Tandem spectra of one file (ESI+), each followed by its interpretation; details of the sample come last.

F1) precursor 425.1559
≤ 10 %: 408.128 [C19H22NO9+]
10–30 %: 177.102 [C10H13N2O+] / 202.086 [C12H12NO2+] / 425.155 [C19H25N2O9+ (precursor)]
> 70 %: 160.076 [C10H10NO+]
-> Composition C19H25N2O9+; not identified further. It comes off at 1.9 min.

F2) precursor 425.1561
≤ 10 %: 408.128 [C19H22NO9+]
10–30 %: 177.102 [C10H13N2O+] / 202.086 [C12H12NO2+] / 425.154 [C19H25N2O9+ (precursor)]
> 70 %: 160.076 [C10H10NO+]
-> Ion C19H25N2O9+, likely [M+H]+ of C19H24N2O9; structure open. It comes off at 1.9 min.

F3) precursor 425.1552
≤ 10 %: 177.102 [C10H13N2O+] / 408.129 [C19H22NO9+]
10–30 %: 202.086 [C12H12NO2+] / 425.156 [C19H25N2O9+ (precursor)]
> 70 %: 160.076 [C10H10NO+]
-> Composition C19H25N2O9+; not identified further. It comes off at 2.3 min.

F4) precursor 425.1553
≤ 10 %: 408.129 [C19H22NO9+]
10–30 %: 177.102 [C10H13N2O+] / 202.086 [C12H12NO2+] / 425.155 [C19H25N2O9+ (precursor)]
> 70 %: 160.076 [C10H10NO+]
-> Composition C19H25N2O9+; not identified further. It comes off at 2.4 min.

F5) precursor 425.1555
≤ 10 %: 184.076 / 408.129 [C19H22NO9+]
10–30 %: 177.102 [C10H13N2O+] / 202.086 [C12H12NO2+] / 425.155 [C19H25N2O9+ (precursor)]
> 70 %: 160.076 [C10H10NO+]
-> Composition C19H25N2O9+; not identified further. It comes off at 2.4 min.

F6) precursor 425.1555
≤ 10 %: 309.047 / 332.871 / 337.242 / 337.276 / 364.141 [C18H22NO7+] / 408.128 [C19H22NO9+]
10–30 %: 177.102 [C10H13N2O+] / 202.085 [C12H12NO2+] / 425.154 [C19H25N2O9+ (precursor)]
> 70 %: 160.076 [C10H10NO+]
-> Ion C19H25N2O9+, likely [M+H]+ of C19H24N2O9; structure open. It comes off at 2.4 min.

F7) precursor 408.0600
≤ 10 %: 85.095 / 278.034 [C9H12NO7S+] / 337.206 / 408.064 [C14H18NO11S+ (precursor)]
10–30 %: 290.034 [C10H12NO7S+] / 337.241
30–70 %: 219.018 [C4H11O8S+] / 380.065 [C13H18NO10S+]
> 70 %: 237.028 [C10H7NO6+•] / 362.054 [C13H16NO9S+]
-> Formula only (level 4): ion C14H18NO11S+; adduct uncertain. It comes off at 2.8 min.

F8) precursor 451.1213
≤ 10 %: 111.927 / 113.942 / 185.056 / 337.340
10–30 %: 271.042 [C9H12NaO8+] / 337.303 / 365.120 [C16H22NaO8+]
30–70 %: 407.130 [C18H24NaO9+]
> 70 %: 451.120 [C19H24NaO11+ (precursor)]
-> Ion C19H24NaO11+, likely [M+Na]+ of C19H24O11; structure open. It comes off at 4.0 min.
Chance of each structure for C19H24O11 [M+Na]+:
COc1cc(C=CCO)ccc1OC1OC(COC(=O)CC(=O)O)C(O)C(O)C1O (in silico), p=0.13
other, p=0.87

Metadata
Source: Aloiampelos ciliaris
Instrument: Orbitrap Fusion
Sample metadata: setting: botanical garden, adult live plants; material: flower
Project: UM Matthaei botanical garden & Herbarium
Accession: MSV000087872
